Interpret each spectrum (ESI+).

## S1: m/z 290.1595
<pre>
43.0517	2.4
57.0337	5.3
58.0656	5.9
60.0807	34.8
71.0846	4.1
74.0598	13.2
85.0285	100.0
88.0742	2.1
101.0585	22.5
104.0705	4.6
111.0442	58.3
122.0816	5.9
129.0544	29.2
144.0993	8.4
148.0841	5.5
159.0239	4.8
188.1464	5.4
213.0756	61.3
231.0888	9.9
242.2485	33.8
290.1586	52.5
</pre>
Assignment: Fragments are those of a acylcarnitine. Mass fits CAR 6:1;O2, C13H23NO6, as [M+H]+. RT = 1454 s.
Peak formulas, by exact mass: 290.1586 C13H24NO6+ precursor; 213.0756 C10H13O5+ loss of C3H11NO; 129.0544 C6H9O3+ loss of C7H15NO3; 122.0816 C4H12NO3+ loss of C9H12O3; 111.0442 C6H7O2+ loss of C7H17NO4; 104.0705 C4H10NO2+ loss of C9H14O4; 85.0285 C4H5O2+; 74.0598 C3H8NO+; 71.0846 C5H11+; 60.0807 C3H10N+; 58.0656 C3H8N+; 57.0337 C3H5O+

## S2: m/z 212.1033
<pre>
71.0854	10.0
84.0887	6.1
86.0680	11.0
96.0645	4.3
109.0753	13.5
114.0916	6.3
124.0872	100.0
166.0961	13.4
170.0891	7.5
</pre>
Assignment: Ion C9H14N3O3+, likely [M+H]+ of C9H13N3O3; structure open. Likely class: Carboxylic acids and derivatives. RT = 1491 s.
Chance of each structure for C9H13N3O3 [M+H]+: N-Acetyl-1-methyl-histidine, CC(=O)NC(Cc1cn(C)cn1)C(=O)O, p=0.53; N-Acetyl-3-methylhistidine, CC(=O)NC(Cc1cncn1C)C(=O)O, p=0.05; not listed, p=0.42
Peak formulas, by exact mass: 124.0872 C6H10N3+ loss of C3H4O3; 114.0916 C6H12NO+ loss of C3H2N2O2; 109.0753 C6H9N2+ loss of C3H5NO3; 71.0854 C5H11+ loss of C4H3N3O3

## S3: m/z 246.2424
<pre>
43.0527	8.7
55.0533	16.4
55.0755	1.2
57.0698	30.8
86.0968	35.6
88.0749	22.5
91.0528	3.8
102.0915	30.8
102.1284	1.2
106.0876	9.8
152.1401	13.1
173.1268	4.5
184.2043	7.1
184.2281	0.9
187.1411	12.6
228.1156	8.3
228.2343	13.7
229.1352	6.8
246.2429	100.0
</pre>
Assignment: Ion formula C14H32NO2+; adduct and structure open. RT = 1539 s.
Chance of each structure: Myristic acid, CCCCCCCCCCCCCC(=O)O as [M+NH4]+, p=0.30; 2-[decyl(2-hydroxyethyl)amino]ethanol, CCCCCCCCCCN(CCO)CCO as [M+H]+, p=0.06; not listed, p=0.64
Peak formulas, by exact mass: 246.2429 C14H32NO2+ precursor; 102.0915 C5H12NO+ loss of C9H20O; 88.0749 C4H10NO+ loss of C10H22O; 86.0968 C5H12N+ loss of C9H20O2; 57.0698 C4H9+ loss of C10H23NO2; 55.0533 C4H7+ loss of C10H25NO2

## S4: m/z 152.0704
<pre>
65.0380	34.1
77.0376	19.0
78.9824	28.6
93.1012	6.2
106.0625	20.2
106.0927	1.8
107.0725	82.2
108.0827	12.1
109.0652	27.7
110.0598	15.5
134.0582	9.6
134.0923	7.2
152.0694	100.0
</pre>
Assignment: Ion C8H10NO2+, likely [M+H]+ of C8H9NO2; structure open. RT = 1506 s.
Chance of each structure for C8H9NO2 [M+H]+: 6-isocyanato-4-methylhexa-1,4-dien-3-one, C=CC(=O)C(C)=CCN=C=O, p=0.09; 2-(6-methyl-3-pyridinyl)acetic acid, Cc1ccc(CC(=O)O)cn1, p=0.05; 2-(3-aminophenyl)acetic acid, Nc1cccc(CC(=O)O)c1, p=0.05; not listed, p=0.81
Peak formulas, by exact mass: 152.0694 C8H10NO2+ precursor; 110.0598 C6H8NO+ loss of C2H2O; 109.0652 C7H9O+ loss of HNCO; 107.0725 C7H9N+•; 77.0376 C6H5+ loss of C2H5NO2; 65.0380 C5H5+ loss of C3H5NO2

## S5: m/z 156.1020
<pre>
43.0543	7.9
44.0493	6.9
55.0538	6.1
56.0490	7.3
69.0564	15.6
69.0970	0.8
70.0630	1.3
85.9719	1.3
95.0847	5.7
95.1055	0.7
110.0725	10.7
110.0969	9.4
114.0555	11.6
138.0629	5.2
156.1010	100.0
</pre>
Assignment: Ion formula C8H14NO2+; adduct and structure open. RT = 1476 s.
Chance of each structure for C8H13NO2 [M+H]+: 3-methyl-2-(prop-2-ynylamino)butanoic acid, C#CCNC(C(=O)O)C(C)C, p=0.09; 1-prop-2-enylpyrrolidine-2-carboxylic acid, C=CCN1CCCC1C(=O)O, p=0.07; not listed, p=0.84
Peak formulas, by exact mass: 156.1010 C8H14NO2+ precursor; 114.0555 C5H8NO2+ loss of C3H6; 110.0969 C7H12N+ loss of CH2O2; 95.0847 C7H11+ loss of CH3NO2; 56.0490 C3H6N+ loss of C5H8O2; 55.0538 C4H7+ loss of C4H7NO2; 44.0493 C2H6N+ loss of C6H8O2; 43.0543 C3H7+ loss of C5H7NO2

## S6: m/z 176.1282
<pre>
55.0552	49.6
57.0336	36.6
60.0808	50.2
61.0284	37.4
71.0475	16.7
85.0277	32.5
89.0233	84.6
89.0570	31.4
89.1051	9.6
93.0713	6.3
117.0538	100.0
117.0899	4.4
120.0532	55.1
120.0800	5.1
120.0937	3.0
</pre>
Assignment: Ion formula C8H18NO3+; adduct and structure open. RT = 1566 s.
Chance of each structure for C8H18NO3 [M]+: (3-carboxy-3-methoxypropyl)-trimethylazanium, COC(CC[N+](C)(C)C)C(=O)O, p=0.14; COC(=O)C(O)CC[N+](C)(C)C (in silico), p=0.06; not listed, p=0.80
Peak formulas, by exact mass: 117.0899 C6H13O2+ loss of C2H5NO; 117.0538 C5H9O3+ loss of C3H9N; 89.0233 C3H5O3+ loss of C5H13N; 85.0277 C4H5O2+ loss of C4H13NO; 61.0284 C2H5O2+ loss of C6H13NO; 60.0808 C3H10N+ loss of C5H8O3; 57.0336 C3H5O+ loss of C5H13NO2

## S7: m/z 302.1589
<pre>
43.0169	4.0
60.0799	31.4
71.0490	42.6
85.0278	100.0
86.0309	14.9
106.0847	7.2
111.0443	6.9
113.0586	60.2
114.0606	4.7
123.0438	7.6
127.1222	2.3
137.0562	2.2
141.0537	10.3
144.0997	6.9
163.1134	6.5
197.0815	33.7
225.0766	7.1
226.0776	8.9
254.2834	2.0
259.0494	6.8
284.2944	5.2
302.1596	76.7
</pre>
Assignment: Fragments are those of a acylcarnitine. Mass fits CAR 7:2;O2, C14H23NO6, as [M+H]+. RT = 1458 s.
Peak formulas, by exact mass: 302.1596 C14H24NO6+ precursor; 197.0815 C10H13O4+ loss of C4H11NO2; 141.0537 C7H9O3+ loss of C7H15NO3; 123.0438 C7H7O2+ loss of C7H17NO4; 113.0586 C6H9O2+ loss of C8H15NO4; 111.0443 C6H7O2+ loss of C8H17NO4; 85.0278 C4H5O2+; 71.0490 C4H7O+; 60.0799 C3H10N+; 43.0169 C2H3O+

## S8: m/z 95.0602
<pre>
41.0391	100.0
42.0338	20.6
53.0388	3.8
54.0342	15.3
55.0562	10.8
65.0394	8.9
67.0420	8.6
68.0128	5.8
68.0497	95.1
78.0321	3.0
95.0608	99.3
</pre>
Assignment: Ion formula C5H7N2+; adduct and structure open. RT = 1452 s.
Peak formulas, by exact mass: 95.0608 C5H7N2+ precursor; 68.0497 C4H6N+ loss of HCN; 54.0342 C3H4N+ loss of C2H3N; 42.0338 C2H4N+ loss of C3H3N; 41.0391 C3H5+ loss of C2H2N2

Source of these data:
Sample origin: Homo sapiens
Mass spectrometer: 6545 Q-TOF LC/MS
Dose: 10 uL injection
Dataset: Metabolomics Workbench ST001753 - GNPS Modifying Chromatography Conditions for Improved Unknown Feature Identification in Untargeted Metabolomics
Keywords: GNPS
MassIVE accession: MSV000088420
